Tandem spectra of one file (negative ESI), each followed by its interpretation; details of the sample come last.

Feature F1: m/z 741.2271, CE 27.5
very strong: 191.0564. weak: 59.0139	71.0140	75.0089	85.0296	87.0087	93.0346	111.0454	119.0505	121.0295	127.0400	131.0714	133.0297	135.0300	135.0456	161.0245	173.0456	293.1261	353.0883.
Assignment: The ion is C33H41O19-. (p = 0.95).
Peaks:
- 85.0296 C4H5O2-
- 121.0295 C7H5O2-
- 191.0564 C7H11O6-
- 353.0883 C16H17O9-

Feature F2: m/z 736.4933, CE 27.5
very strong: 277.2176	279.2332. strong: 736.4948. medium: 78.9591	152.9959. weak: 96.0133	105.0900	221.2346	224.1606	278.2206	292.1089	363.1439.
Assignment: Likely formula C41H72NO8P ([M-H]-, ion C41H71NO8P-). (p = 0.98).
Structure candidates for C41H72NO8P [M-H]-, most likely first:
- CCC=CCC=CCC=CCCCCCCCC(=O)OCC(O)COP(=O)(O)OCCNC(=O)CCCCCCCC=CCC=CCCCCC: 29%
- not listed: 71%
Peaks:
- 78.9591 O3P-
- 152.9959 C3H6O5P-
- 277.2176 C18H29O2-
- 279.2332 C18H31O2-
- 736.4948 C41H71NO8P- (precursor)

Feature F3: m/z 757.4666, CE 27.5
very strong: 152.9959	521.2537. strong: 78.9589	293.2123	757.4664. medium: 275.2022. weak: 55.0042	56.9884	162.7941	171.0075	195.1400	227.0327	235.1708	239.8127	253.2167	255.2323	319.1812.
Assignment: Likely formula C40H71O11P ([M-H]-, ion C40H70O11P-). Class: Glycerophospholipids. (p = 0.99).
Peaks:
- 78.9589 O3P-
- 152.9959 C3H6O5P-
- 171.0075 C3H8O6P-
- 195.1400 C12H19O2-
- 227.0327 C6H12O7P-
- 235.1708 C15H23O2-
- 253.2167 C16H29O2-
- 255.2323 C16H31O2-
- 275.2022 C18H27O2-
- 293.2123 C18H29O3-
- 521.2537 C24H42O10P-
- 757.4664 C40H70O11P- (precursor)

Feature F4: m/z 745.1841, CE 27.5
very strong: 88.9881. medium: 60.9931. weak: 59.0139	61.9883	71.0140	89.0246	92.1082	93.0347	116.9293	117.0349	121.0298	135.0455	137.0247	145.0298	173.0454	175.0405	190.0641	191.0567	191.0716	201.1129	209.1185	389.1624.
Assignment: Level 4: C31H38O21 | [M-H]-.
Peaks:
- 59.0139 C2H3O2-
- 60.9931 CHO3-
- 88.9881 C2HO4-
- 121.0298 C7H5O2-
- 145.0298 C9H5O2-
- 173.0454 C7H9O5-
- 209.1185 C12H17O3-
- 389.1624 C21H25O7-

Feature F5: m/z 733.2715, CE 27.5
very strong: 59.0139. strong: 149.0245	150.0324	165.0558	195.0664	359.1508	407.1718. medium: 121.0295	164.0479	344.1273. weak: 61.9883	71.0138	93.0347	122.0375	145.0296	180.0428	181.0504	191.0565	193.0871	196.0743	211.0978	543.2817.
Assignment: Ion formula probably C36H45O16-. (p = 0.83).
Peaks:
- 59.0139 C2H3O2-
- 71.0138 C3H3O2-
- 121.0295 C7H5O2-
- 149.0245 C8H5O3-
- 150.0324 C8H6O3-•
- 164.0479 C9H8O3-•
- 165.0558 C9H9O3-
- 181.0504 C9H9O4-
- 191.0565 C7H11O6-
- 195.0664 C10H11O4-
- 211.0978 C11H15O4-
- 344.1273 C19H20O6-•
- 359.1508 C20H23O6-
- 407.1718 C21H27O8-

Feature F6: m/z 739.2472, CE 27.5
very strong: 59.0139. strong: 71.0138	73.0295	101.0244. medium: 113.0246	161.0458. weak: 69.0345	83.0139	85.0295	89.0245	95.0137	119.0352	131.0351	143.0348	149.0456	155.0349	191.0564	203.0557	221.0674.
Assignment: The ion is C34H43O18-. (p = 0.93).
Peaks:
- 59.0139 C2H3O2-
- 71.0138 C3H3O2-
- 73.0295 C3H5O2-
- 83.0139 C4H3O2-
- 89.0245 C3H5O3-
- 101.0244 C4H5O3-
- 113.0246 C5H5O3-
- 149.0456 C5H9O5-
- 161.0458 C6H9O5-
- 221.0674 C8H13O7-

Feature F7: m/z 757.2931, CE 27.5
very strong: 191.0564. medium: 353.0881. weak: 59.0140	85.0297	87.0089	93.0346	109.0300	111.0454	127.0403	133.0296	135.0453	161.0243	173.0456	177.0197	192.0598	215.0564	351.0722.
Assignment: Formula only (level 4): C35H50O18, [M-H]-.
Peaks:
- 85.0297 C4H5O2-
- 93.0346 C6H5O-
- 133.0296 C8H5O2-
- 191.0564 C7H11O6-
- 353.0881 C16H17O9-

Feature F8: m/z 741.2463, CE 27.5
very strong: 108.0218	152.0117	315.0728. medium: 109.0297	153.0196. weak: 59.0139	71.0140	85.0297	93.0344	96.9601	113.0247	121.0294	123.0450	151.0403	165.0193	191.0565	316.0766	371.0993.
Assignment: Formula C30H46O21 ([M-H]-), rings plus double bonds: 8. No structure assigned.
Peaks:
- 108.0218 C6H4O2-•
- 109.0297 C6H5O2-
- 152.0117 C7H4O4-•
- 153.0196 C7H5O4-
- 191.0565 C7H11O6-
- 315.0728 C13H15O9-

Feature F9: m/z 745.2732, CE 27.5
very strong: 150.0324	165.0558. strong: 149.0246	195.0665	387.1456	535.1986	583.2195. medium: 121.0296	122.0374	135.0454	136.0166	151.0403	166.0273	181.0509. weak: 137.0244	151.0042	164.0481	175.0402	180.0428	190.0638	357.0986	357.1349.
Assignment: Likely formula C37H46O16 ([M-H]-, ion C37H45O16-). (p = 0.99).
Peaks:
- 121.0296 C7H5O2-
- 122.0374 C7H6O2-•
- 135.0454 C8H7O2-
- 136.0166 C7H4O3-•
- 137.0244 C7H5O3-
- 149.0246 C8H5O3-
- 150.0324 C8H6O3-•
- 151.0403 C8H7O3-
- 165.0558 C9H9O3-
- 166.0273 C8H6O4-•
- 175.0402 C10H7O3-
- 181.0509 C9H9O4-
- 195.0665 C10H11O4-
- 357.0986 C19H17O7-
- 357.1349 C20H21O6-
- 387.1456 C21H23O7-
- 535.1986 C30H31O9-
- 583.2195 C31H35O11-

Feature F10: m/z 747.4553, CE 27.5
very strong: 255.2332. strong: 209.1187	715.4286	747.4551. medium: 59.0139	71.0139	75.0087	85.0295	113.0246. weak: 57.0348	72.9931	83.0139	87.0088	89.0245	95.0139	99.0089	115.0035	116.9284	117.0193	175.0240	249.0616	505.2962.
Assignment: Likely formula C38H68O14 ([M-H]-, ion C38H67O14-). (p = 0.94).
Peaks:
- 59.0139 C2H3O2-
- 71.0139 C3H3O2-
- 72.9931 C2HO3-
- 75.0087 C2H3O3-
- 85.0295 C4H5O2-
- 87.0088 C3H3O3-
- 99.0089 C4H3O3-
- 113.0246 C5H5O3-
- 209.1187 C12H17O3-
- 255.2332 C16H31O2-
- 715.4286 C37H63O13-
- 747.4551 C38H67O14- (precursor)

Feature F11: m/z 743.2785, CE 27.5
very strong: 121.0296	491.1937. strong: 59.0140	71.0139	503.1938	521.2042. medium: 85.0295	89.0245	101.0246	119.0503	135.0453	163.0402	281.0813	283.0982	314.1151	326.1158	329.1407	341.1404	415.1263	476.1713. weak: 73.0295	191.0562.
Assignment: Likely formula C32H44O16 ([M+CH3COO]-, ion C34H47O18-). (p = 0.91).
Peaks:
- 59.0140 C2H3O2-
- 71.0139 C3H3O2-
- 73.0295 C3H5O2-
- 85.0295 C4H5O2-
- 89.0245 C3H5O3-
- 101.0246 C4H5O3-
- 119.0503 C8H7O-
- 121.0296 C7H5O2-
- 135.0453 C8H7O2-
- 163.0402 C9H7O3-
- 191.0562 C7H11O6-
- 281.0813 C17H13O4-
- 283.0982 C17H15O4-
- 326.1158 C19H18O5-•
- 329.1407 C19H21O5-
- 341.1404 C20H21O5-
- 415.1263 C18H23O11-
- 476.1713 C24H28O10-•
- 491.1937 C25H31O10-
- 503.1938 C26H31O10-
- 521.2042 C26H33O11-

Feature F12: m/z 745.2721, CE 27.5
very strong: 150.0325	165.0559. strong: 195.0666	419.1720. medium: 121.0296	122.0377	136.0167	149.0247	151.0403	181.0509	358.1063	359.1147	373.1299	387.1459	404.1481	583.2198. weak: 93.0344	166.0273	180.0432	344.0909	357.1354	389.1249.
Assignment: Likely formula C37H46O16 ([M-H]-, ion C37H45O16-). Class: Lignan glycosides. (p = 0.95).
Peaks:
- 93.0344 C6H5O-
- 121.0296 C7H5O2-
- 122.0377 C7H6O2-•
- 136.0167 C7H4O3-•
- 149.0247 C8H5O3-
- 150.0325 C8H6O3-•
- 151.0403 C8H7O3-
- 165.0559 C9H9O3-
- 181.0509 C9H9O4-
- 195.0666 C10H11O4-
- 357.1354 C20H21O6-
- 358.1063 C19H18O7-•
- 359.1147 C19H19O7-
- 373.1299 C20H21O7-
- 387.1459 C21H23O7-
- 389.1249 C20H21O8-
- 404.1481 C21H24O8-•
- 419.1720 C22H27O8-
- 583.2198 C31H35O11-

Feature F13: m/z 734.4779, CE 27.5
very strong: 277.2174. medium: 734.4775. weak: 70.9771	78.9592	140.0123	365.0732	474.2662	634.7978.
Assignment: Head-group and chain ions give phosphatidylethanolamine: PE 18:3_18:3, C41H70NO8P, [M-H]-.
Peaks:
- 78.9592 O3P-
- 277.2174 C18H29O2-
- 734.4775 C41H69NO8P- (precursor)

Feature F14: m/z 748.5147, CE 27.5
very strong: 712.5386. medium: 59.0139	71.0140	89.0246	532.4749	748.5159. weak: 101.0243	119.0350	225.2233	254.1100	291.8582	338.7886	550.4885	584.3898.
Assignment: Likely formula C40H75NO9 ([M+Cl]-, ion C40H75ClNO9-). (p = 0.94).
Peaks:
- 59.0139 C2H3O2-
- 71.0140 C3H3O2-
- 89.0246 C3H5O3-
- 101.0243 C4H5O3-
- 119.0350 C4H7O4-
- 532.4749 C34H62NO3-
- 712.5386 C40H74NO9-
- 748.5159 C40H75ClNO9- (precursor)

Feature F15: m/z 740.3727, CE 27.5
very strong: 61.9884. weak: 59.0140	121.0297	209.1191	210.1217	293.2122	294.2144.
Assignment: The ion is best explained as C41H48F2N7O4-.

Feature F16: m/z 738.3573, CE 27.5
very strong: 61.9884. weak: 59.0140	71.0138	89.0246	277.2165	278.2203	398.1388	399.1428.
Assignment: Not annotated.

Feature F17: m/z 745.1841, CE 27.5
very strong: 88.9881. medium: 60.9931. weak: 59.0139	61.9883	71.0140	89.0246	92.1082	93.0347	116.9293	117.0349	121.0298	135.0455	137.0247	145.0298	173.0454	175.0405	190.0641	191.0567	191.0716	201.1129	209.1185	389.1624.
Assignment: C31H37O21- fits the precursor and fragments; [M-H]- of C31H38O21. Structure not assigned.
Peaks:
- 59.0139 C2H3O2-
- 60.9931 CHO3-
- 88.9881 C2HO4-
- 121.0298 C7H5O2-
- 145.0298 C9H5O2-
- 173.0454 C7H9O5-
- 209.1185 C12H17O3-
- 389.1624 C21H25O7-

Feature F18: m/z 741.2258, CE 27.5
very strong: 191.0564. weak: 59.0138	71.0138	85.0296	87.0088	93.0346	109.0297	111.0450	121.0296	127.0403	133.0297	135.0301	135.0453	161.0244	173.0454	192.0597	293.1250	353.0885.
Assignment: The ion is C33H41O19-. (p = 0.95).
Peaks:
- 85.0296 C4H5O2-
- 191.0564 C7H11O6-
- 353.0885 C16H17O9-

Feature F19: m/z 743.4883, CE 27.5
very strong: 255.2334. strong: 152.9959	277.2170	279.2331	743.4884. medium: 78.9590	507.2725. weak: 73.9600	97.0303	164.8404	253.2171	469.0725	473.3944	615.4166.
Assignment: Head-group and chain ions give phosphatidylglycerol (or its isomer BMP): PG 16:0_18:3, C40H73O10P, [M-H]-.
Peaks:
- 78.9590 O3P-
- 152.9959 C3H6O5P-
- 253.2171 C16H29O2-
- 255.2334 C16H31O2-
- 277.2170 C18H29O2-
- 279.2331 C18H31O2-
- 507.2725 C24H44O9P-
- 743.4884 C40H72O10P- (precursor)

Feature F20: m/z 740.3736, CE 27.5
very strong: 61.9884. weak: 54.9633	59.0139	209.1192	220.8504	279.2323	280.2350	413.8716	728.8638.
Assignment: Precursor ion composition C41H48F2N7O4-; no structure assigned.

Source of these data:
Study organism: Prunus persica
Instrument: Q Exactive
Dataset: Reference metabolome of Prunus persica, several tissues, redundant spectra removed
